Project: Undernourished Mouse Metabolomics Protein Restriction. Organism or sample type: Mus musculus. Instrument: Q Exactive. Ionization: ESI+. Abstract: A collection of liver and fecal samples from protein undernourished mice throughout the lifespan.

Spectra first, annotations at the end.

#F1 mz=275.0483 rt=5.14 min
{"peak_list": [[86.006,12,"C3H4NS+"],[116.049,3],[132.011,12,"C4H6NO2S+"],[144.044,100,"C9H6NO+"],[275.048,8,"C13H11N2O3S+ precursor"]]}
#F2 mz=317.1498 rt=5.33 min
{"peak_list": [[55.055,7,"C4H7+"],[67.054,8,"C5H7+"],[79.054,7,"C6H7+"],[81.070,12,"C6H9+"],[91.054,8,"C7H7+"],[93.070,8,"C7H9+"],[95.086,10,"C7H11+"],[105.070,6,"C8H9+"],[106.065,5,"C7H8N+"],[107.085,6,"C8H11+"],[109.101,5,"C8H13+"],[119.086,6,"C9H11+"],[121.101,6,"C9H13+"],[129.070,5,"C10H9+"],[131.085,6,"C10H11+"],[134.060,6,"C8H8NO+"],[143.086,5,"C11H11+"],[152.070,6,"C8H10NO2+"],[165.091,8,"C10H13O2+"],[174.091,6,"C11H12NO+"],[187.148,7,"C14H19+"],[188.107,5,"C12H14NO+"],[192.103,5,"C11H14NO2+"],[201.139,14,"C13H17N2+"],[214.109,8],[229.133,100,"C14H17N2O+ (C3H4O3 lost)"],[242.105,5],[243.112,6,"C14H15N2O2+ (C3H6O2 lost)"],[255.149,11,"C16H19N2O+ (CH2O3 lost)"],[257.128,70,"C15H17N2O2+ (C2H4O2 lost)"],[271.144,31,"C16H19N2O2+ (CH2O2 lost)"],[285.123,25,"C16H17N2O3+ (CH4O lost)"],[289.154,43,"C16H21N2O3+ (CO lost)"],[299.139,46,"C17H19N2O3+ (H2O lost)"],[299.200,11],[317.147,38,"C17H21N2O4+ precursor"]]}
#F3 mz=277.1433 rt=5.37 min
{"peak_list": [[55.018,6,"C3H3O+"],[55.054,13,"C4H7+"],[79.054,9,"C6H7+"],[81.070,6,"C6H9+"],[83.049,11,"C5H7O+"],[93.070,21,"C7H9+"],[105.070,7,"C8H9+"],[107.086,10,"C8H11+"],[119.086,7,"C9H11+"],[139.075,9,"C8H11O2+"],[149.096,7,"C10H13O+"],[151.075,13,"C9H11O2+"],[165.091,31,"C10H13O2+"],[171.116,7,"C13H15+"],[175.075,12,"C11H11O2+"],[175.111,8,"C12H15O+"],[185.133,8,"C14H17+ (C2H4O4 lost)"],[187.111,8,"C13H15O+ (C3H6O3 lost)"],[188.083,7],[189.091,38,"C12H13O2+ (C4H8O2 lost)"],[189.127,10,"C13H17O+ (C3H4O3 lost)"],[190.098,6],[198.104,6],[202.099,16,"C13H14O2+•"],[203.107,27,"C13H15O2+ (C3H6O2 lost)"],[203.143,7,"C14H19O+ (C2H2O3 lost)"],[213.127,12,"C15H17O+ (CH2O2 + H2O lost)"],[215.107,22,"C14H15O2+ (C2H6O2 lost)"],[216.114,10,"C14H16O2+•"],[217.122,21,"C14H17O2+ (C2H4O2 lost)"],[226.098,15,"C15H14O2+•"],[231.138,100,"C15H19O2+ (CH2O2 lost)"],[241.122,32,"C16H17O2+ (2 H2O lost)"],[244.108,6],[259.132,92,"C16H19O3+ (H2O lost)"],[277.143,46,"C16H21O4+ precursor"]]}
#F4 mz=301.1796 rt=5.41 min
{"peak_list": [[84.081,6],[95.085,3],[143.086,4,"C11H11+"],[185.096,15,"C13H13O+"],[186.104,100,"C13H14O+•"],[199.110,5],[214.146,3],[273.159,6],[286.156,16,"C18H22O3+•"],[301.180,58,"C19H25O3+ precursor"]]}
#F5 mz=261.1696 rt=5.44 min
{"peak_list": [[55.054,91,"C4H7+"],[71.049,4],[73.065,23,"C4H9O+"],[83.049,34,"C5H7O+"],[83.085,53,"C6H11+"],[97.065,11,"C6H9O+"],[101.060,21,"C5H9O2+"],[101.096,6,"C6H13O+"],[111.044,100,"C6H7O2+"],[115.075,57,"C6H11O2+"],[129.054,38,"C6H9O3+"],[141.091,5,"C8H13O2+"],[143.070,75,"C7H11O3+"],[147.065,13,"C6H11O4+"],[161.081,42,"C7H13O4+"],[211.133,20,"C12H19O3+ (CH6O2 lost)"],[229.143,13,"C12H21O4+ (CH4O lost)"]]}
#F6 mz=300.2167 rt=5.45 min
{"peak_list": [[57.070,7,"C4H9+"],[70.065,5,"C4H8N+"],[71.086,5,"C5H11+"],[82.065,4],[100.076,32,"C5H10NO+"],[128.071,100,"C6H10NO2+"],[142.086,34,"C7H12NO2+"],[188.092,28,"C8H14NO4+"],[254.211,10,"C15H28NO2+ (CH2O2 lost)"],[300.216,51,"C16H30NO4+ precursor"]]}
#F7 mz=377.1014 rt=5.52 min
{"peak_list": [[79.018,12,"C5H3O+"],[121.028,9,"C7H5O2+"],[213.054,12,"C13H9O3+"],[271.060,20,"C15H11O5+"],[283.060,100,"C16H11O5+ (C6H6O lost)"],[377.101,100,"C22H17O6+ precursor"]]}
#F8 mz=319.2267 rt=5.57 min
{"peak_list": [[55.054,18,"C4H7+"],[67.054,27,"C5H7+"],[69.070,14,"C5H9+"],[79.054,30,"C6H7+"],[81.070,23,"C6H9+"],[87.044,31,"C4H7O2+"],[91.054,26,"C7H7+"],[93.070,26,"C7H9+"],[95.086,17,"C7H11+"],[97.065,12,"C6H9O+"],[105.070,36,"C8H9+"],[107.085,15,"C8H11+"],[115.039,14,"C5H7O3+"],[117.070,27,"C9H9+"],[119.085,24,"C9H11+"],[129.070,25,"C10H9+"],[131.085,40,"C10H11+"],[133.101,15,"C10H13+"],[143.085,28,"C11H11+"],[145.101,23,"C11H13+"],[157.101,26,"C12H13+"],[159.116,15,"C12H15+"],[169.101,12,"C13H13+"],[171.117,31,"C13H15+"],[183.117,13],[185.096,15],[185.132,13,"C14H17+"],[187.112,20,"C13H15O+"],[199.111,16],[241.195,14,"C18H25+ (C2H6O3 lost)"],[255.210,12,"C19H27+ (CH2O2 + H2O lost)"],[257.189,12,"C18H25O+ (C2H6O2 lost)"],[275.200,40,"C18H27O2+ (C2H4O lost)"],[283.205,29,"C20H27O+ (2 H2O lost)"],[301.215,100,"C20H29O2+ (H2O lost)"],[319.226,46,"C20H31O3+ precursor"]]}
#F9 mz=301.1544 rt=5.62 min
{"peak_list": [[55.018,6,"C3H3O+"],[67.054,2,"C5H7+"],[79.054,2,"C6H7+"],[81.070,2,"C6H9+"],[91.054,2,"C7H7+"],[93.070,3,"C7H9+"],[105.070,2,"C8H9+"],[110.060,2,"C6H8NO+"],[120.080,4,"C8H10N+"],[129.070,2,"C10H9+"],[131.085,2,"C10H11+"],[162.091,2,"C10H12NO+"],[164.070,2,"C9H10NO2+"],[176.107,3,"C11H14NO+"],[186.090,2,"C12H12NO+"],[186.104,3],[199.086,2,"C12H11N2O+"],[202.123,4,"C13H16NO+ (C4H5NO2 lost)"],[211.086,2,"C13H11N2O+ (C4H10O2 lost)"],[213.102,6,"C13H13N2O+ (C4H8O2 lost)"],[226.110,2],[227.118,10,"C14H15N2O+ (C3H6O2 lost)"],[228.124,5],[231.112,15,"C13H15N2O2+ (C4H6O lost)"],[241.133,8,"C15H17N2O+ (C2H4O2 lost)"],[242.141,4],[246.136,26,"C14H18N2O2+•"],[247.144,15,"C14H19N2O2+ (C3H2O lost)"],[255.149,3,"C16H19N2O+ (CH2O2 lost)"],[257.164,17,"C16H21N2O+ (CO2 lost)"],[268.120,3],[273.159,6,"C16H21N2O2+ (CO lost)"],[283.144,44,"C17H19N2O2+ (H2O lost)"],[283.206,2],[286.130,2],[301.154,100,"C17H21N2O3+ precursor"]]}
#F10 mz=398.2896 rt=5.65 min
{"peak_list": [[55.054,5,"C4H7+"],[79.054,3],[81.070,4,"C6H9+"],[83.085,6,"C6H11+"],[91.054,3],[93.070,5,"C7H9+"],[95.085,5,"C7H11+"],[105.070,7,"C8H9+"],[107.085,9,"C8H11+"],[119.085,4,"C9H11+"],[121.101,3],[131.085,4,"C10H11+"],[133.101,5,"C10H13+"],[135.117,3],[143.085,9,"C11H11+"],[145.101,15,"C11H13+"],[147.117,5,"C11H15+"],[157.101,6,"C12H13+"],[159.117,12,"C12H15+"],[161.133,3],[171.117,11,"C13H15+"],[173.132,4,"C13H17+"],[185.132,4,"C14H17+"],[199.148,4],[213.110,3],[217.122,5,"C14H17O2+"],[239.179,6],[253.194,49,"C19H25+"],[254.202,6],[272.128,25],[273.131,38],[281.225,4,"C21H29+"],[309.220,4,"C22H29O+ (H11NO4 lost)"],[327.231,100,"C22H31O2+ (H9NO3 lost)"],[345.242,50,"C22H33O3+ (2 H2O + NH3 lost)"],[363.252,10,"C22H35O4+ (H2O + NH3 lost)"]]}
#F11 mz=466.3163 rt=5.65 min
{"peak_list": [[55.054,12,"C4H7+"],[67.054,13,"C5H7+"],[69.070,9],[76.039,34,"C2H6NO2+"],[76.076,13],[79.054,12,"C6H7+"],[81.070,22,"C6H9+"],[93.070,19,"C7H9+"],[95.085,19,"C7H11+"],[105.070,21,"C8H9+"],[107.085,19,"C8H11+"],[109.101,13,"C8H13+"],[119.085,13,"C9H11+"],[121.101,12,"C9H13+"],[131.085,15,"C10H11+"],[133.101,18,"C10H13+"],[143.085,11,"C11H11+"],[145.101,23,"C11H13+"],[147.117,11,"C11H15+"],[157.101,15,"C12H13+"],[159.117,25,"C12H15+"],[171.116,11,"C13H15+"],[173.132,11,"C13H17+"],[183.116,10,"C14H15+"],[199.148,14,"C15H19+"],[209.133,25,"C16H17+"],[213.163,16,"C16H21+"],[227.143,12,"C16H19O+"],[227.179,12,"C17H23+"],[319.242,23,"C24H31+"],[337.251,41,"C24H33O+"],[395.293,10],[412.281,100,"C23H40O6+•"],[413.304,45],[430.288,25],[431.316,23]]}
#F12 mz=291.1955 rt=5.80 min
{"peak_list": [[91.054,4,"C7H7+"],[135.080,100,"C9H11O+"],[161.096,10,"C11H13O+"],[166.086,21],[175.112,36,"C12H15O+"],[187.112,7,"C13H15O+"],[189.127,5,"C13H17O+"],[199.111,3],[245.189,5,"C17H25O+ (CH2O2 lost)"],[255.174,11,"C18H23O+ (2 H2O lost)"],[273.184,14,"C18H25O2+ (H2O lost)"],[291.196,3,"C18H27O3+ precursor"]]}
#F13 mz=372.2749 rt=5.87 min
{"peak_list": [[55.054,36,"C4H7+"],[67.054,56,"C5H7+"],[69.070,31,"C5H9+"],[71.086,28,"C5H11+"],[79.054,64,"C6H7+"],[81.070,52,"C6H9+"],[83.049,19,"C5H7O+"],[91.054,100,"C7H7+"],[93.070,56,"C7H9+"],[95.085,46,"C7H11+"],[99.080,21,"C6H11O+"],[105.070,65,"C8H9+"],[107.086,37,"C8H11+"],[117.070,90,"C9H9+"],[119.086,53,"C9H11+"],[121.065,17,"C8H9O+"],[121.101,27,"C9H13+"],[123.080,16,"C8H11O+"],[129.070,30,"C10H9+"],[131.085,63,"C10H11+"],[133.101,60,"C10H13+"],[135.080,16,"C9H11O+"],[143.086,26,"C11H11+"],[145.101,31,"C11H13+"],[157.101,24,"C12H13+"],[161.096,56,"C11H13O+"],[169.101,22,"C13H13+"],[171.117,18,"C13H15+"],[187.111,18,"C13H15O+"],[201.127,18,"C14H17O+"],[205.123,16],[257.191,18,"C18H25O+"],[283.205,27,"C20H27O+ (H11NO4 lost)"],[301.216,79,"C20H29O2+ (H9NO3 lost)"],[319.226,39,"C20H31O3+ (2 H2O + NH3 lost)"],[354.250,18]]}
#F14 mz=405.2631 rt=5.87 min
{"peak_list": [[55.054,21,"C4H7+"],[67.054,34,"C5H7+"],[79.054,25,"C6H7+"],[81.033,16,"C5H5O+"],[81.070,49,"C6H9+"],[83.049,20,"C5H7O+"],[85.065,17],[91.054,27,"C7H7+"],[93.070,63,"C7H9+"],[95.049,16,"C6H7O+"],[95.085,54,"C7H11+"],[101.060,17,"C5H9O2+"],[105.070,100,"C8H9+"],[107.085,53,"C8H11+"],[109.101,26,"C8H13+"],[117.070,14,"C9H9+"],[119.086,35,"C9H11+"],[121.101,37,"C9H13+"],[123.080,15,"C8H11O+"],[131.085,26,"C10H11+"],[133.101,48,"C10H13+"],[135.117,28,"C10H15+"],[143.085,22,"C11H11+"],[145.101,41,"C11H13+"],[147.117,35,"C11H15+"],[157.101,26,"C12H13+"],[159.117,30,"C12H15+"],[185.132,18,"C14H17+"],[199.148,16,"C15H19+"],[323.236,31,"C23H31O+ (CH6O4 lost)"],[341.247,56],[351.231,42,"C24H31O2+ (3 H2O lost)"],[359.258,41],[369.241,73,"C24H33O3+ (2 H2O lost)"],[387.251,92,"C24H35O4+ (H2O lost)"],[405.263,45,"C24H37O5+ precursor"]]}
#F15 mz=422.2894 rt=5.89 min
{"peak_list": [[55.054,10,"C4H7+"],[67.054,13,"C5H7+"],[79.054,8,"C6H7+"],[81.070,20,"C6H9+"],[93.070,20,"C7H9+"],[95.049,6,"C6H7O+"],[95.086,14,"C7H11+"],[105.070,25,"C8H9+"],[107.085,17,"C8H11+"],[108.080,10],[109.101,11,"C8H13+"],[119.085,12,"C9H11+"],[121.101,10,"C9H13+"],[130.065,100],[131.086,7,"C10H11+"],[133.101,12,"C10H13+"],[135.117,7,"C10H15+"],[145.101,13,"C11H13+"],[147.116,10,"C11H15+"],[157.100,6,"C12H13+"],[159.117,10,"C12H15+"],[168.102,24,"C9H14NO2+"],[180.102,21,"C10H14NO2+"],[199.148,9,"C15H19+"],[293.185,30],[299.139,7],[323.236,7,"C23H31O+ (CH9NO4 lost)"],[333.222,6,"C24H29O+ (H11NO4 lost)"],[341.249,19],[351.231,23,"C24H31O2+ (H9NO3 lost)"],[359.257,13,"C23H35O3+ (CH5NO2 lost)"],[369.241,47,"C24H33O3+ (2 H2O + NH3 lost)"],[369.282,7],[387.252,57,"C24H35O4+ (H2O + NH3 lost)"],[405.263,64,"C24H37O5+ (NH3 lost)"],[422.289,11,"C24H40NO5+ precursor"]]}
#F16 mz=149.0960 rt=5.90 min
{"peak_list": [[55.054,2,"C4H7+ (C6H6O lost)"],[65.039,4,"C5H5+ (C5H8O lost)"],[67.054,3,"C5H7+ (C5H6O lost)"],[74.004,2],[79.054,14,"C6H7+ (C4H6O lost)"],[81.070,6,"C6H9+ (C4H4O lost)"],[91.054,12,"C7H7+ (C3H6O lost)"],[93.070,30,"C7H9+ (C3H4O lost)"],[103.054,4,"C8H7+ (C2H6O lost)"],[105.070,16,"C8H9+ (C2H4O lost)"],[107.049,3,"C7H7O+ (C3H6 lost)"],[107.085,4,"C8H11+ (C2H2O lost)"],[121.028,5],[121.064,3,"C8H9O+ (C2H4 lost)"],[121.101,23,"C9H13+ (CO lost)"],[121.110,3],[123.081,2,"C8H11O+ (C2H2 lost)"],[149.096,100,"C10H13O+ precursor"]]}
#F17 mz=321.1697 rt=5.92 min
{"peak_list": [[55.054,17,"C4H7+"],[67.054,10,"C5H7+"],[69.070,11,"C5H9+"],[79.054,6,"C6H7+"],[81.070,11,"C6H9+"],[83.085,6,"C6H11+"],[91.054,9,"C7H7+"],[93.070,19,"C7H9+"],[95.086,10,"C7H11+"],[97.101,6,"C7H13+"],[105.070,8,"C8H9+"],[107.085,10,"C8H11+"],[109.101,19,"C8H13+"],[119.085,7,"C9H11+"],[121.101,9,"C9H13+"],[123.080,6,"C8H11O+"],[125.096,10,"C8H13O+"],[131.085,8,"C10H11+"],[137.060,17,"C8H9O2+"],[149.060,7,"C9H9O2+"],[149.096,6,"C10H13O+"],[151.075,17,"C9H11O2+"],[161.059,8,"C10H9O2+"],[165.055,32,"C9H9O3+"],[167.070,100,"C9H11O3+"],[177.091,6,"C11H13O2+"],[179.070,8,"C10H11O3+"],[187.075,13,"C12H11O2+"],[191.070,25,"C11H11O3+"],[205.086,74,"C12H13O3+"],[219.101,8,"C13H15O3+"],[257.153,9,"C17H21O2+ (CH2O2 + H2O lost)"],[275.164,41,"C17H23O3+ (CH2O2 lost)"],[285.148,36,"C18H21O3+ (2 H2O lost)"],[303.159,86,"C18H23O4+ (H2O lost)"],[321.170,12,"C18H25O5+ precursor"]]}
#F18 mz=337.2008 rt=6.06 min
{"peak_list": [[55.055,11,"C4H7+"],[67.054,14,"C5H7+"],[69.070,9,"C5H9+"],[79.054,8,"C6H7+"],[81.070,16,"C6H9+"],[91.054,8,"C7H7+"],[93.070,14,"C7H9+"],[95.085,10,"C7H11+"],[97.065,5,"C6H9O+"],[97.101,6,"C7H13+"],[105.070,7,"C8H9+"],[107.085,13,"C8H11+"],[109.101,10,"C8H13+"],[119.085,12,"C9H11+"],[121.101,10,"C9H13+"],[125.096,9,"C8H13O+"],[131.086,10,"C10H11+"],[135.080,8,"C9H11O+"],[137.096,10,"C9H13O+"],[145.101,8,"C11H13+"],[149.096,16,"C10H13O+"],[157.101,6,"C12H13+"],[163.075,7,"C10H11O2+"],[165.091,100,"C10H13O2+"],[175.111,6,"C12H15O+"],[177.091,12,"C11H13O2+"],[189.091,9,"C12H13O2+"],[191.106,8,"C12H15O2+"],[203.106,31,"C13H15O2+"],[205.123,7,"C13H17O2+"],[209.133,7,"C16H17+"],[283.169,22,"C19H23O2+ (3 H2O lost)"],[301.179,44,"C19H25O3+ (2 H2O lost)"],[301.215,10],[319.190,34,"C19H27O4+ (H2O lost)"],[319.228,7]]}

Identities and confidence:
F1 (275.0483): Ion C13H11N2O3S+, likely [M+H]+ of C13H10N2O3S; structure open.
Candidates for C13H10N2O3S [M+H]+, with the chance of each: Indolokine A4, O=C(C1=NC(C(=O)O)CS1)c1c[nH]c2ccccc12 (0.49); not listed (0.51)
F2 (317.1498): Ion C17H21N2O4+, likely [M+H]+ of C17H20N2O4; structure open. Likely class: Tetrapyrroles and derivatives.
Candidates for C17H20N2O4 [M+H]+, with the chance of each: CCC1=C(C)C(=O)NC1=Cc1[nH]c(C=O)c(CCC(=O)O)c1C (in silico) (0.11); CCC1=C(C)C(=Cc2[nH]c(C=O)c(CCC(=O)O)c2C)NC1=O (in silico) (0.05); not listed (0.84)
F3 (277.1433): Ion C16H21O4+, likely [M+H]+ of C16H20O4; structure open.
Candidates, with the chance of each: CC1=C(C)C(=O)C(CCC2(C)CCC(=O)O2)=C(C)C1=O as [M+H]+ (0.21); CC(=CCC1=C(C)C(=O)C(C)=C(C)C1=O)CCC(=O)O as [M+H]+ (0.16); Tocopheronic acid, CC1=C(C)C(=O)C(CCC(C)(O)CCC(=O)O)=C(C)C1=O as [M+H-H2O]+ (0.07); not listed (0.56)
F4 (301.1796): The ion is C19H25O3+.
F5 (261.1696): Ion C13H25O5+, likely [M+H]+ of C13H24O5; structure open.
Candidates for C13H24O5 [M+H]+, with the chance of each: 6-O-(6-hydroxyhexyl) 1-O-methyl hexanedioate, COC(=O)CCCCC(=O)OCCCCCCO (0.45); O=C(O)CCCCCC(=O)OCCCCCCO (in silico) (0.06); not listed (0.49)
F6 (300.2167): Ion C16H30NO4+, likely [M+H]+ of C16H29NO4; structure open. Likely class: Carboxylic acids and derivatives.
Candidates for C16H29NO4 [M+H]+, with the chance of each: 4-(2-ethylhexoxy)-4-oxo-2-pyrrolidin-1-ylbutanoic acid, CCCCC(CC)COC(=O)CC(C(=O)O)N1CCCC1 (0.22); CCCCC(CC)COC(=O)CCN1CCCC1C(=O)O (in silico) (0.08); not listed (0.70)
F7 (377.1014): Ion C22H17O6+, likely [M+H]+ of C22H16O6; structure open.
Candidates for C22H16O6 [M+H]+, with the chance of each: O=c1cc(-c2ccc(O)cc2)oc2c(Cc3ccccc3O)c(O)cc(O)c12 (in silico) (0.08); O=c1cc(-c2ccc(O)cc2)oc2c(Cc3ccc(O)cc3)c(O)cc(O)c12 (0.05); not listed (0.87)
F8 (319.2267): The ion is C20H31O3+.
F9 (301.1544): The ion is C17H21N2O3+.
F10 (398.2896): Ion C22H40NO5+, likely [M+NH4]+ of C22H36O5; structure open. Likely class: Steroids and steroid derivatives.
Candidates for C22H36O5 [M+NH4]+, with the chance of each: Bisnorcholic acid, CC(C(=O)O)C1CCC2C3C(O)CC4CC(O)CCC4(C)C3CC(O)C12C (0.40); Dinoravicholic acid, CC(C(=O)O)C1C(O)CC2C3C(O)CC4CC(O)CCC4(C)C3CCC21C (0.08); Dinorhyocholic acid, CC(C(=O)O)C1CCC2C3C(O)C(O)C4CC(O)CCC4(C)C3CCC12C (0.05); not listed (0.47)
F11 (466.3163): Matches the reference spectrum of glycocholic acid. Formula C26H43NO6, ion [M+H]+, structure C(CC(C)C1CCC2C3C(O)CC4CC(O)CCC4(C)C3CC(O)C12C)C(O)=NCC(=O)O. (Steroids and steroid derivatives)
F12 (291.1955): The ion is C18H27O3+.
F13 (372.2749): Ion C20H38NO5+, likely [M+NH4]+ of C20H34O5; structure open. Likely class: Fatty Acyls.
Candidates for C20H34O5 [M+NH4]+, with the chance of each: 13,14-dihydro-15-keto-PGF2alpha (LMFA03010027), CCCCCC(=O)CCC1C(O)CC(O)C1CC=CCCCC(=O)O (0.36); not listed (0.64)
F14 (405.2631): Level 3: related to the [M+H-H2O]+ ion of cholic acid, CC(CCC(=O)O)C1CCC2C3C(O)CC4CC(O)CCC4(C)C3CC(O)C12C, with +O -H2 (+13.9793 Da). Ion formula C24H37O5+. Suggests CH2 oxidized to a carbonyl. Treat the relationship as a lead only. May be an in-source fragment of F15.
F15 (422.2894): The ion is C24H40NO5+. Likely class: Steroids and steroid derivatives.
F16 (149.0960): The ion is C10H13O+.
F17 (321.1697): The ion is C18H25O5+.
F18 (337.2008): The ion is C19H29O5+.
